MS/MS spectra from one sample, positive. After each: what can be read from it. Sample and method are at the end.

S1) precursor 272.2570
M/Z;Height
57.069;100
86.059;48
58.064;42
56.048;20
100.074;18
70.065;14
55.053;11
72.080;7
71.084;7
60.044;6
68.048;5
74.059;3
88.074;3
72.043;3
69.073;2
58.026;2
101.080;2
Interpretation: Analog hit: Lauryldiethanolamine | CCCCCCCCCCCCN(CCO)CCO | [M+H]+ | delta -2.0157 | -H2. 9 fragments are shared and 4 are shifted. Likely C16H33NO2, observed as [M+H]+. The scaffold is a hypothesis. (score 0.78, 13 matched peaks). Eluted at 2.0 min.
Fragment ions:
- 55.053: C4H7+
- 56.048: C3H6N+
- 57.069: C4H9+
- 58.064: C3H8N+
- 60.044: C2H6NO+
- 68.048: C4H6N+
- 70.065: C4H8N+
- 71.084: C5H11+
- 72.043: C3H6NO+
- 72.080: C4H10N+
- 74.059: C3H8NO+
- 86.059: C4H8NO+
- 88.074: C4H10NO+
- 100.074: C5H10NO+

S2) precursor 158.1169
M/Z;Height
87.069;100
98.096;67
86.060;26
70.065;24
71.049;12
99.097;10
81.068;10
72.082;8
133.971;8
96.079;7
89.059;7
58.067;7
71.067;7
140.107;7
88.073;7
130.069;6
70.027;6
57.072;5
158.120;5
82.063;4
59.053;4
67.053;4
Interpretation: Ion C8H16NO2+, likely [M+H]+ of C8H15NO2; structure open. (p = 0.72). Eluted at 0.7 min.
Fragment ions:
- 67.053: C5H7+ (C3H9NO2 lost)
- 70.027: C3H4NO+ (C5H12O lost)
- 70.065: C4H8N+ (C4H8O2 lost)
- 71.049: C4H7O+ (C4H9NO lost)
- 72.082: C4H10N+ (C4H6O2 lost)
- 86.060: C4H8NO+ (C4H8O lost)
- 96.079: C6H10N+ (C2H6O2 lost)
- 98.096: C6H12N+ (C2H4O2 lost)
- 140.107: C8H14NO+ (H2O lost)

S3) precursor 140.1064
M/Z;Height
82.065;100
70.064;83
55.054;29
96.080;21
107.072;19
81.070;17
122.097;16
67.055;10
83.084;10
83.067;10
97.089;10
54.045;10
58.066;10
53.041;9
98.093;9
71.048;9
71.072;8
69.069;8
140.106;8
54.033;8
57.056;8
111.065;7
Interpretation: Composition C8H14NO+; not identified further. (p = 0.99). Eluted at 0.6 min.
Fragment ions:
- 54.033: C3H4N+ (C5H10O lost)
- 55.054: C4H7+ (C4H7NO lost)
- 58.066: C3H8N+ (C5H6O lost)
- 67.055: C5H7+ (C3H7NO lost)
- 69.069: C5H9+ (C3H5NO lost)
- 70.064: C4H8N+ (C4H6O lost)
- 71.048: C4H7O+ (C4H7N lost)
- 81.070: C6H9+ (C2H5NO lost)
- 82.065: C5H8N+ (C3H6O lost)
- 83.084: C6H11+ (C2H3NO lost)
- 96.080: C6H10N+ (C2H4O lost)
- 122.097: C8H12N+ (H2O lost)
- 140.106: C8H14NO+ precursor

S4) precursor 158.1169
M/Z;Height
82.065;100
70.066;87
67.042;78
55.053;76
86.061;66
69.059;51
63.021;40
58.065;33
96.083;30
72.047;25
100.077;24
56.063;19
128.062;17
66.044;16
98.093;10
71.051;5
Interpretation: Ion C8H16NO2+, likely [M+H]+ of C8H15NO2; structure open. (p = 0.97). Eluted at 0.7 min.
Possible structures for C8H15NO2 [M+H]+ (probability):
- 0.38 Platynecine, OCC1CCN2CCC(O)C12
- 0.05 8-methyl-8-azabicyclo[3.2.1]octane-2,6-diol, CN1C2CCC(O)C1CC2O
- 0.57 none of these
Fragment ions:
- 55.053: C4H7+
- 58.065: C3H8N+
- 70.066: C4H8N+ (C4H8O2 lost)
- 82.065: C5H8N+ (C3H8O2 lost)
- 86.061: C4H8NO+ (C4H8O lost)

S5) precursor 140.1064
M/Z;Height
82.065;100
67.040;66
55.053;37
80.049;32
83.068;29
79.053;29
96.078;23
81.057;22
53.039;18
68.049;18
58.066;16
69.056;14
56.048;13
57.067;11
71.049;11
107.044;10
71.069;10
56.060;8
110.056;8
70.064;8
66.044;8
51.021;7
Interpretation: Ion C8H14NO+, likely [M+H]+ of C8H13NO; structure open. (p = 0.93). Eluted at 0.6 min.
Fragment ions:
- 51.021: C4H3+ (C4H11NO lost)
- 53.039: C4H5+ (C4H9NO lost)
- 55.053: C4H7+ (C4H7NO lost)
- 56.048: C3H6N+ (C5H8O lost)
- 58.066: C3H8N+ (C5H6O lost)
- 68.049: C4H6N+ (C4H8O lost)
- 70.064: C4H8N+ (C4H6O lost)
- 71.049: C4H7O+ (C4H7N lost)
- 79.053: C6H7+ (C2H7NO lost)
- 80.049: C5H6N+ (C3H8O lost)
- 82.065: C5H8N+ (C3H6O lost)

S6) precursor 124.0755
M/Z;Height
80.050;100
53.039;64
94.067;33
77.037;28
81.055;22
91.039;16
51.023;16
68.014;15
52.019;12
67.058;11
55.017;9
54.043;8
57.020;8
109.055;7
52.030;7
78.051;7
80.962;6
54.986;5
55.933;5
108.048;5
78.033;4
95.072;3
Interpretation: Ion C7H10NO+, likely [M+H]+ of C7H9NO; structure open. (p = 0.95). Eluted at 0.5 min.
Possible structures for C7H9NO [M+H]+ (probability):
- 0.18 3,5-dimethyl-3H-pyridin-4-one, CC1=CN=CC(C)C1=O
- 0.13 2,3-dimethyl-3H-pyridin-4-one, CC1=NC=CC(=O)C1C
- 0.12 2,4-dimethyl-2H-pyridin-3-one, CC1=CC=NC(C)C1=O
- 0.57 none of these
Fragment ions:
- 51.023: C4H3+ (C3H7NO lost)
- 52.019: C3H2N+ (C4H8O lost)
- 53.039: C4H5+ (C3H5NO lost)
- 55.017: C3H3O+ (C4H7N lost)
- 68.014: C3H2NO+ (C4H8 lost)
- 77.037: C6H5+ (CH5NO lost)
- 80.050: C5H6N+ (C2H4O lost)

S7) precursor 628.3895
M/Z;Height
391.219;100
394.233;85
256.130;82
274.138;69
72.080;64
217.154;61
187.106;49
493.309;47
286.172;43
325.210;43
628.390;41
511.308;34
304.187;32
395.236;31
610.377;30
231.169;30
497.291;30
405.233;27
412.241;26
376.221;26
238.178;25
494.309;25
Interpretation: Ion C30H54N5O9+, likely [M+H]+ of C30H53N5O9; structure open. (p = 0.96). Eluted at 2.1 min.
Possible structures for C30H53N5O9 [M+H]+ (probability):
- 0.49 Stephensiolide C, CCCCCCCCCC(=O)NC1C(=O)NC(CO)C(=O)NC(CO)C(=O)NC(C(C)C)C(=O)NC(C(C)C)C(=O)OC1C
- 0.51 none of these
Fragment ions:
- 72.080: C4H10N+
- 217.154: C10H21N2O3+
- 231.169: C11H23N2O3+
- 238.178: C14H24NO2+
- 256.130: C11H18N3O4+
- 274.138: C11H20N3O5+
- 286.172: C8H24N5O6+
- 325.210: C17H29N2O4+
- 394.233: C20H32N3O5+
- 493.309: C23H45N2O9+
- 497.291: C24H41N4O7+
- 511.308: C25H43N4O7+
- 610.377: C30H52N5O8+ (H2O lost)
- 628.390: C30H54N5O9+ precursor

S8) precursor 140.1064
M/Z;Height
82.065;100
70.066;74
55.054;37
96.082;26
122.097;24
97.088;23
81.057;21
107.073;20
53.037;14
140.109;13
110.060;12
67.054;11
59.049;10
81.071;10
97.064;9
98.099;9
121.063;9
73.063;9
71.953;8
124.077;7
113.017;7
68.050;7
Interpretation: Composition C8H14NO+; not identified further. (p = 0.99). Eluted at 0.7 min.
Fragment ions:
- 53.037: C4H5+ (C4H9NO lost)
- 55.054: C4H7+ (C4H7NO lost)
- 59.049: C3H7O+ (C5H7N lost)
- 67.054: C5H7+ (C3H7NO lost)
- 68.050: C4H6N+ (C4H8O lost)
- 70.066: C4H8N+ (C4H6O lost)
- 81.071: C6H9+ (C2H5NO lost)
- 82.065: C5H8N+ (C3H6O lost)
- 96.082: C6H10N+ (C2H4O lost)
- 97.064: C6H9O+ (C2H5N lost)
- 110.060: C6H8NO+ (C2H6 lost)
- 122.097: C8H12N+ (H2O lost)

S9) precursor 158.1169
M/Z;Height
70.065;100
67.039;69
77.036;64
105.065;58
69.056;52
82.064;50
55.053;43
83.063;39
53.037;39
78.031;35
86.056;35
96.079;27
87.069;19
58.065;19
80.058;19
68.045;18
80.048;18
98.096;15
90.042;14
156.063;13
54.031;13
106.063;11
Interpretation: Composition C8H16NO2+; not identified further. (p = 0.98). Eluted at 0.8 min.
Fragment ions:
- 53.037: C4H5+
- 55.053: C4H7+
- 58.065: C3H8N+
- 70.065: C4H8N+ (C4H8O2 lost)
- 80.048: C5H6N+ (C3H10O2 lost)
- 82.064: C5H8N+ (C3H8O2 lost)
- 96.079: C6H10N+ (C2H6O2 lost)
- 98.096: C6H12N+ (C2H4O2 lost)
- 106.063: C7H8N+ (CH8O2 lost)

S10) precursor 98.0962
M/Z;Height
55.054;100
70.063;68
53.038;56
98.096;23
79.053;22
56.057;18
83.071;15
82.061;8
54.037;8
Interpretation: Ion C6H12N+, likely [M+H]+ of C6H11N; structure open. (p = 0.93). Eluted at 0.7 min.
Fragment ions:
- 53.038: C4H5+ (C2H7N lost)
- 55.054: C4H7+ (C2H5N lost)
- 70.063: C4H8N+ (C2H4 lost)
- 98.096: C6H12N+ precursor

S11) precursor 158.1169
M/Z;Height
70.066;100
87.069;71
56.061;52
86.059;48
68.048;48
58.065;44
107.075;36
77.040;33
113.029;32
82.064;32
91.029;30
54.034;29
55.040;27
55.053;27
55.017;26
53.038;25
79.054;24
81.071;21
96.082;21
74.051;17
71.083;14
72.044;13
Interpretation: Ion C8H16NO2+, likely [M+H]+ of C8H15NO2; structure open. (p = 0.95). Eluted at 0.7 min.
Fragment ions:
- 53.038: C4H5+
- 54.034: C3H4N+
- 55.017: C3H3O+
- 55.053: C4H7+
- 58.065: C3H8N+
- 68.048: C4H6N+ (C4H10O2 lost)
- 70.066: C4H8N+ (C4H8O2 lost)
- 72.044: C3H6NO+ (C5H10O lost)
- 79.054: C6H7+ (C2H9NO2 lost)
- 81.071: C6H9+ (C2H7NO2 lost)
- 82.064: C5H8N+ (C3H8O2 lost)
- 86.059: C4H8NO+ (C4H8O lost)
- 96.082: C6H10N+ (C2H6O2 lost)

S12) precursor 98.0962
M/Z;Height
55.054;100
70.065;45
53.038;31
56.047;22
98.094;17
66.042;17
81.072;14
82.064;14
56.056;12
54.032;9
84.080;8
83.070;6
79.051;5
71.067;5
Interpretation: Ion C6H12N+, likely [M+H]+ of C6H11N; structure open. (p = 0.94). Eluted at 0.9 min.
Fragment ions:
- 53.038: C4H5+ (C2H7N lost)
- 54.032: C3H4N+ (C3H8 lost)
- 55.054: C4H7+ (C2H5N lost)
- 70.065: C4H8N+ (C2H4 lost)
- 82.064: C5H8N+ (CH4 lost)
- 84.080: C5H10N+ (CH2 lost)

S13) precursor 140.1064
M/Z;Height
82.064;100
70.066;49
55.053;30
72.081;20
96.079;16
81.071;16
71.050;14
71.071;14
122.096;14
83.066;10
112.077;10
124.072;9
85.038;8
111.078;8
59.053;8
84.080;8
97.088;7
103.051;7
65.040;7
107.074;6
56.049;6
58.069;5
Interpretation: Composition C8H14NO+; not identified further. (p = 0.99). Eluted at 0.7 min.
Fragment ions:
- 55.053: C4H7+ (C4H7NO lost)
- 56.049: C3H6N+ (C5H8O lost)
- 65.040: C5H5+ (C3H9NO lost)
- 70.066: C4H8N+ (C4H6O lost)
- 71.050: C4H7O+ (C4H7N lost)
- 72.081: C4H10N+ (C4H4O lost)
- 82.064: C5H8N+ (C3H6O lost)
- 84.080: C5H10N+ (C3H4O lost)
- 122.096: C8H12N+ (H2O lost)

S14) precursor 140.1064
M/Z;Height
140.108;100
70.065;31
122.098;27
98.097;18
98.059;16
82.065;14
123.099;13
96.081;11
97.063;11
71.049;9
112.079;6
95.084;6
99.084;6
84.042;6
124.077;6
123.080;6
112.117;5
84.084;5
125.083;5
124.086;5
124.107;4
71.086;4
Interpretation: Composition C8H14NO+; not identified further. (p = 0.97). Eluted at 0.7 min.
Fragment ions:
- 70.065: C4H8N+ (C4H6O lost)
- 71.049: C4H7O+ (C4H7N lost)
- 71.086: C5H11+ (C3H3NO lost)
- 82.065: C5H8N+ (C3H6O lost)
- 95.084: C7H11+ (CH3NO lost)
- 96.081: C6H10N+ (C2H4O lost)
- 98.059: C5H8NO+ (C3H6 lost)
- 98.097: C6H12N+ (C2H2O lost)
- 123.080: C8H11O+ (NH3 lost)
- 124.077: C7H10NO+ (CH4 lost)
- 140.108: C8H14NO+ precursor

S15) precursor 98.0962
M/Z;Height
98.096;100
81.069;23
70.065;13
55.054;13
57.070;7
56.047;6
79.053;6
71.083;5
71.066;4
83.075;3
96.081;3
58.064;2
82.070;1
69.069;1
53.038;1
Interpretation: Composition C6H12N+; not identified further. (p = 1.00). Eluted at 0.6 min.
Fragment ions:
- 55.054: C4H7+ (C2H5N lost)
- 57.070: C4H9+ (C2H3N lost)
- 58.064: C3H8N+ (C3H4 lost)
- 69.069: C5H9+ (CH3N lost)
- 70.065: C4H8N+ (C2H4 lost)
- 81.069: C6H9+ (NH3 lost)
- 98.096: C6H12N+ precursor

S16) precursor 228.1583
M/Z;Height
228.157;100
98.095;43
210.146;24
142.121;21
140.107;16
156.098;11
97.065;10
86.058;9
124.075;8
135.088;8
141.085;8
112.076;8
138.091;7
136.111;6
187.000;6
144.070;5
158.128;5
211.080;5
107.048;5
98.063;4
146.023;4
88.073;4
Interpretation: Ion C12H22NO3+, likely [M+H]+ of C12H21NO3; structure open. (p = 0.81). Eluted at 0.9 min.
Fragment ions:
- 97.065: C6H9O+
- 98.095: C6H12N+
- 107.048: C7H7O+
- 112.076: C6H10NO+
- 124.075: C7H10NO+
- 136.111: C9H14N+ (C3H8O3 lost)
- 138.091: C8H12NO+ (C4H10O2 lost)
- 140.107: C8H14NO+ (C4H8O2 lost)
- 142.121: C8H16NO+ (C4H6O2 lost)
- 210.146: C12H20NO2+ (H2O lost)
- 228.157: C12H22NO3+ precursor

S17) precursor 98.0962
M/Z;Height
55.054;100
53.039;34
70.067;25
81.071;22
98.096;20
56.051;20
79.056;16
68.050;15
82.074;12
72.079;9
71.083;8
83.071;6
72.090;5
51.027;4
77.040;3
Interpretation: Ion C6H12N+, likely [M+H]+ of C6H11N; structure open. (p = 0.95). Eluted at 0.7 min.
Fragment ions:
- 53.039: C4H5+ (C2H7N lost)
- 55.054: C4H7+ (C2H5N lost)
- 56.051: C3H6N+ (C3H6 lost)
- 68.050: C4H6N+ (C2H6 lost)
- 72.079: C4H10N+ (C2H2 lost)
- 98.096: C6H12N+ precursor

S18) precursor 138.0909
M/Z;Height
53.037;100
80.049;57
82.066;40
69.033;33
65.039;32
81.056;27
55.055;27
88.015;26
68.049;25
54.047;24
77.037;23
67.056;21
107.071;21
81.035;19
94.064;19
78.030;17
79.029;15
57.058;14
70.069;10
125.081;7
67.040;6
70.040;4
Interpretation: Composition C8H12NO+; not identified further. (p = 0.97). Eluted at 1.5 min.
Fragment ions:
- 53.037: C4H5+ (C4H7NO lost)
- 55.055: C4H7+ (C4H5NO lost)
- 65.039: C5H5+ (C3H7NO lost)
- 68.049: C4H6N+ (C4H6O lost)
- 69.033: C4H5O+ (C4H7N lost)
- 77.037: C6H5+ (C2H7NO lost)
- 80.049: C5H6N+ (C3H6O lost)
- 82.066: C5H8N+ (C3H4O lost)
- 94.064: C6H8N+ (C2H4O lost)

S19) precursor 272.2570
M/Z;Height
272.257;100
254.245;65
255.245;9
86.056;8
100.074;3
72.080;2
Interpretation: Ion C16H34NO2+, likely [M+H]+ of C16H33NO2; structure open. (p = 0.81). Eluted at 2.0 min.
Possible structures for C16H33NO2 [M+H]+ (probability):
- 0.11 CCCCCCCCCCCCN1CCOC(O)C1 (in silico)
- 0.89 none of these
Fragment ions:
- 100.074: C5H10NO+
- 254.245: C16H32NO+ (H2O lost)
- 272.257: C16H34NO2+ precursor

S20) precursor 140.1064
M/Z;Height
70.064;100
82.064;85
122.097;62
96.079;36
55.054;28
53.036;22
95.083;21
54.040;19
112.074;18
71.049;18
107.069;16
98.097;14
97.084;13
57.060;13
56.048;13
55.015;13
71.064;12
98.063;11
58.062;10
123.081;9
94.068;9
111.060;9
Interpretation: Composition C8H14NO+; not identified further. (p = 0.99). Eluted at 0.6 min.
Fragment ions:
- 55.054: C4H7+ (C4H7NO lost)
- 56.048: C3H6N+ (C5H8O lost)
- 70.064: C4H8N+ (C4H6O lost)
- 71.049: C4H7O+ (C4H7N lost)
- 82.064: C5H8N+ (C3H6O lost)
- 98.097: C6H12N+ (C2H2O lost)
- 112.074: C6H10NO+ (C2H4 lost)
- 122.097: C8H12N+ (H2O lost)
- 123.081: C8H11O+ (NH3 lost)

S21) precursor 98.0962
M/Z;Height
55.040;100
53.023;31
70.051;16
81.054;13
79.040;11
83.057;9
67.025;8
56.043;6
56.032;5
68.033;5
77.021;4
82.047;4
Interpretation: Ion C6H12N+, likely [M+H]+ of C6H11N; structure open. (p = 0.91). Eluted at 0.8 min.

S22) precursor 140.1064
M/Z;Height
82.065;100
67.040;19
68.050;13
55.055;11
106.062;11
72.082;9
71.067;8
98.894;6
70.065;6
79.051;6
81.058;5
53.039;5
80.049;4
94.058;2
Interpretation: Ion C8H14NO+, likely [M+H]+ of C8H13NO; structure open. (p = 0.94). Eluted at 0.7 min.
Fragment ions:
- 53.039: C4H5+ (C4H9NO lost)
- 55.055: C4H7+ (C4H7NO lost)
- 68.050: C4H6N+ (C4H8O lost)
- 70.065: C4H8N+ (C4H6O lost)
- 72.082: C4H10N+ (C4H4O lost)
- 82.065: C5H8N+ (C3H6O lost)

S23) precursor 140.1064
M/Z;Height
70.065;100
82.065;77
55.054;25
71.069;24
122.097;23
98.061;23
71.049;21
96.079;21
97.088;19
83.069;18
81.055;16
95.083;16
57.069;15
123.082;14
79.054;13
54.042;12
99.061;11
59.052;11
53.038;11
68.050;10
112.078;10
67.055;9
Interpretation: Composition C8H14NO+; not identified further. (p = 0.99). Eluted at 0.7 min.
Fragment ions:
- 53.038: C4H5+ (C4H9NO lost)
- 55.054: C4H7+ (C4H7NO lost)
- 57.069: C4H9+ (C4H5NO lost)
- 67.055: C5H7+ (C3H7NO lost)
- 68.050: C4H6N+ (C4H8O lost)
- 70.065: C4H8N+ (C4H6O lost)
- 71.049: C4H7O+ (C4H7N lost)
- 79.054: C6H7+ (C2H7NO lost)
- 82.065: C5H8N+ (C3H6O lost)
- 98.061: C5H8NO+ (C3H6 lost)
- 122.097: C8H12N+ (H2O lost)

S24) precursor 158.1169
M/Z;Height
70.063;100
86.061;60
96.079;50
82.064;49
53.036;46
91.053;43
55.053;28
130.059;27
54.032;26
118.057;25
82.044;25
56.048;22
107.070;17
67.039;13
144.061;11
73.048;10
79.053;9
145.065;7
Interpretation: Composition C8H16NO2+; not identified further. (p = 0.99). Eluted at 0.8 min.
Fragment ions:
- 54.032: C3H4N+
- 55.053: C4H7+
- 56.048: C3H6N+
- 70.063: C4H8N+ (C4H8O2 lost)
- 79.053: C6H7+ (C2H9NO2 lost)
- 82.064: C5H8N+ (C3H8O2 lost)
- 86.061: C4H8NO+ (C4H8O lost)
- 91.053: C7H7+ (CH9NO2 lost)
- 96.079: C6H10N+ (C2H6O2 lost)

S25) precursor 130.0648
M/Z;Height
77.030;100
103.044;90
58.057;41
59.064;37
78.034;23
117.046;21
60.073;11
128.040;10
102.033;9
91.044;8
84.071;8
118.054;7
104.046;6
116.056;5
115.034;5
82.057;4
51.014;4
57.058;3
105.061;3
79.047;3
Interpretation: Unknown. Eluted at 1.3 min.

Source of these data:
Organism or sample type: Antarctic bacteria
MS platform: Agilent QTOF
This injection: medium: YES; treatment: untreated control
Data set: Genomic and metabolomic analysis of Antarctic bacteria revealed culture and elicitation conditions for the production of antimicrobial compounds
Tags: Metabolome, Antarctic, Bacteria
